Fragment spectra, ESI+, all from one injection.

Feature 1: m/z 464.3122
95.0924/4
105.0731/4
124.1190/4
133.1064/5
147.1242/4
151.1586/5
155.0082/5
159.1222/5
173.0168/4
211.1481/5 [C16H19+]
253.1935/7
255.2089/9 [C19H27+]
271.2052/6
292.2996/100 [C20H38N+]
293.2660/7
293.3038/21
310.3164/21
311.3166/8
390.2762/11 [C20H41NO4P+ loss of C3H6O2]
395.2935/7 [C20H44O5P+ loss of C3H3NO]
464.3074/7 [C23H47NO6P+ (precursor)]
Likely formula C23H46NO6P ([M+H]+, ion C23H47NO6P+). Likely class: Glycerophospholipids. (p = 0.91). Elutes at 6.2 min.
Ranked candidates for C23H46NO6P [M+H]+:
  CCCCCC=CCC=CCCCCCCCCNCCOP(=O)(O)OCC(O)CO (in silico), p=14%
  not listed, p=86%

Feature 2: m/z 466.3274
294.3149/100 [C20H40N+]
295.3162/20
312.3239/24 [C20H42NO+]
313.3278/5
392.2912/6 [C20H43NO4P+ loss of C3H6O2]
466.3297/5 [C23H49NO6P+ (precursor)]
Likely formula C23H48NO6P ([M+H]+, ion C23H49NO6P+). Likely class: Glycerophospholipids. (p = 0.98). Elutes at 6.5 min.
Ranked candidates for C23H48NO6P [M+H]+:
  CCCCCCCCC=CCCCCCCCCNCCOP(=O)(O)OCC(O)CO (in silico), p=9%
  not listed, p=91%

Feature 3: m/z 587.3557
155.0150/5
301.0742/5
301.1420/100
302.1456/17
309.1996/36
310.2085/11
Unassigned. Elutes at 6.7 min.

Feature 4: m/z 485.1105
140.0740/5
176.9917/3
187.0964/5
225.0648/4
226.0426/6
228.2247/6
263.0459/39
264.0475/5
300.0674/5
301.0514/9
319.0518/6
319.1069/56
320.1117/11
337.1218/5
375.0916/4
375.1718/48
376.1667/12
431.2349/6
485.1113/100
Ion formula C23H21F3N2NaO3S+; adduct and structure open. Another ion of the same compound would help confirm this. (p = 0.90). Elutes at 7.1 min.

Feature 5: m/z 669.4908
146.9848/26 [C4H4O4P+]
184.0745/46
446.4344/8
464.4515/6
486.3230/6
486.4290/100
487.4260/30
488.4398/5
610.3359/11
610.4244/52 [C32H62NNaO6P+ loss of C3H9N]
611.4271/25
612.4198/4
622.0378/12
669.4976/17 [C35H71N2NaO6P+ (precursor)]
Likely formula C35H71N2O6P ([M+Na]+, ion C35H71N2NaO6P+). Likely class: Sphingolipids. (p = 0.94). Elutes at 7.3 min.

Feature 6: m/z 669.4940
146.9836/28 [C4H4O4P+]
184.0751/21 [C12H10NO+]
446.4365/5
486.4262/100
487.4309/29
488.4344/5
610.4187/50 [C32H62NNaO6P+ loss of C3H9N]
611.4241/17
669.4960/15 [C35H71N2NaO6P+ (precursor)]
Likely formula C35H71N2O6P ([M+Na]+, ion C35H71N2NaO6P+). Likely class: Sphingolipids. (p = 0.97). Elutes at 7.4 min.

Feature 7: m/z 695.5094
146.9823/29 [C2H5NaO4P+]
184.0262/5
184.0746/52
185.0791/8
472.4461/9
490.4366/4
490.4680/6
510.4200/5
512.4408/100
513.4516/33
514.4042/5
514.4479/7
636.4377/40 [C34H64NNaO6P+ loss of C3H9N]
637.3788/4
637.4315/19 [C33H63N2NaO6P+ loss of C4H10]
638.4343/8
695.5091/20 [C37H73N2NaO6P+ (precursor)]
Likely formula C37H73N2O6P ([M+Na]+, ion C37H73N2NaO6P+). Likely class: Sphingolipids. (p = 0.95). Elutes at 7.5 min.

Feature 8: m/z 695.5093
146.9846/31 [C4H4O4P+]
148.9861/4
184.0758/65 [C12H10NO+]
200.9430/4
512.3081/5 [C25H48NNaO6P+]
512.3526/8 [C28H51NO5P+]
512.4404/100
513.4460/32
514.3661/4
514.4538/10
634.3840/5
636.4353/52 [C34H64NNaO6P+ loss of C3H9N]
637.4426/16
638.4346/7
695.5146/16 [C37H73N2NaO6P+ (precursor)]
Likely formula C37H73N2O6P ([M+Na]+, ion C37H73N2NaO6P+). Likely class: Sphingolipids. (p = 0.94). Elutes at 7.5 min.

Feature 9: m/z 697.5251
146.9838/51 [C4H4O4P+]
164.9962/7
184.0744/62
185.0807/5
218.9168/4
226.9487/5
310.9285/6
492.4931/5
512.4042/12 [C26H59NO6P+]
512.4443/16
513.4177/6
514.3832/10
514.4554/100
515.3680/5
515.4612/36
636.4338/6
637.4382/6
638.3410/5
638.4454/52 [C34H66NNaO6P+ loss of C3H9N]
639.4548/20
640.4586/7
697.5299/20 [C37H75N2NaO6P+ (precursor)]
Likely formula C37H75N2O6P ([M+Na]+, ion C37H75N2NaO6P+). (p = 0.94). Elutes at 7.8 min.

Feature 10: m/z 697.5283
146.9837/32 [C4H4O4P+]
184.0744/20
474.4662/7
512.4489/4
514.4598/100
515.4654/38
516.4662/9
638.4550/63 [C34H66NNaO6P+ loss of C3H9N]
639.4569/30
697.5239/24 [C37H75N2NaO6P+ (precursor)]
[M+Na]+ of SM 32:1;O2, C37H75N2O6P. (p = 0.92). Elutes at 7.8 min.

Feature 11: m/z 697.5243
146.9838/22 [C4H4O4P+]
514.4575/100
515.4611/33
516.4637/7
638.4501/69 [C34H66NNaO6P+ loss of C3H9N]
639.4532/26
640.4570/6
697.5240/26 [C37H75N2NaO6P+ (precursor)]
Likely formula C37H75N2O6P ([M+Na]+, ion C37H75N2NaO6P+). Likely class: Sphingolipids. (p = 0.98). Elutes at 7.9 min.

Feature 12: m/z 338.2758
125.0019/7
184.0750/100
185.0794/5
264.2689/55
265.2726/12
No annotation. Elutes at 8.0 min.

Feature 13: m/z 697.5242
146.9838/52 [C4H4O4P+]
184.0749/20 [C12H10NO+]
474.4606/5 [C30H61NNaO+]
492.4756/5
494.4886/6
514.4568/100
515.4617/35
516.4724/57
517.4741/15
638.4503/63 [C34H66NNaO6P+ loss of C3H9N]
639.4529/23
640.4655/52 [C34H68NNaO6P+ loss of C3H7N]
641.4648/15 [C33H67N2NaO6P+ loss of C4H8]
697.5233/21
[M+Na]+ of SM 32:1;O2, C37H75N2O6P. (p = 0.92). Elutes at 8.1 min.

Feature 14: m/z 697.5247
146.9848/76 [C4H4O4P+]
164.9976/6
184.0693/7
200.9414/6
216.9272/5
226.9518/6
252.2309/7
264.2739/13
474.4497/7
494.4937/8 [C32H64NO2+]
514.4551/100
515.4633/46
516.4738/57
517.4861/15
638.4518/60 [C34H66NNaO6P+ loss of C3H9N]
639.3520/5
639.3948/6
639.4502/23 [C33H65N2NaO6P+ loss of C4H10]
640.4056/8
640.4706/46 [C34H68NNaO6P+ loss of C3H7N]
641.4692/10
697.5268/18 [C37H75N2NaO6P+ (precursor)]
[M+Na]+ of SM 32:1;O2, C37H75N2O6P. (p = 0.90). Elutes at 8.7 min.

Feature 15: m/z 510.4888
252.2697/14 [C17H34N+]
264.2672/100 [C18H34N+]
265.2723/22
282.2779/14 [C18H36NO+]
Head-group and chain ions give ceramide: Cer 18:1;O2/14:0, C32H63NO3, [M+H]+. Double-bond positions are not determined. Elutes at 8.9 min.

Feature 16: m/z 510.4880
252.2693/13 [C17H34N+]
264.2678/100 [C18H34N+]
265.2719/17
282.2780/14 [C18H36NO+]
Lipid: Cer 18:1;O2/14:0 (C32H63NO3, [M+H]+). Elutes at 8.9 min.

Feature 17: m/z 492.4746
228.2335/4 [C14H30NO+]
252.2693/9 [C17H34N+]
264.2680/100 [C18H34N+]
265.2698/25
282.2800/16 [C18H36NO+]
Head-group and chain ions give ceramide: Cer 18:1;O2/14:0, C32H63NO3, [M+H-H2O]+. Double-bond positions are not determined. Elutes at 8.9 min.

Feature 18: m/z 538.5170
167.0529/6
200.9539/26
252.2703/15 [C17H34N+]
256.2573/5
264.2690/100 [C18H34N+]
265.2725/23
282.2755/17
299.0599/15
344.9750/4
Head-group and chain ions give ceramide: Cer 18:1;O2/16:0, C34H67NO3, [M+H]+. Elutes at 9.4 min.

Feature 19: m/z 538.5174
167.0595/6
200.9542/29
252.2678/13 [C17H34N+]
256.2606/7 [C16H34NO+]
264.2680/100 [C18H34N+]
265.2737/18
282.2764/18 [C18H36NO+]
283.2463/6
299.0602/15
300.0486/7
[M+H]+ of Cer 18:1;O2/16:0, C34H67NO3 (rule-based lipid annotation). Elutes at 9.4 min.

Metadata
Source given for the study: animalia
Instrument: maXis
Preparation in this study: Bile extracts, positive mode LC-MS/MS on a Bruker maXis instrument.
Material: bile
Method: positive mode LC-MS/MS, maXis
Dataset: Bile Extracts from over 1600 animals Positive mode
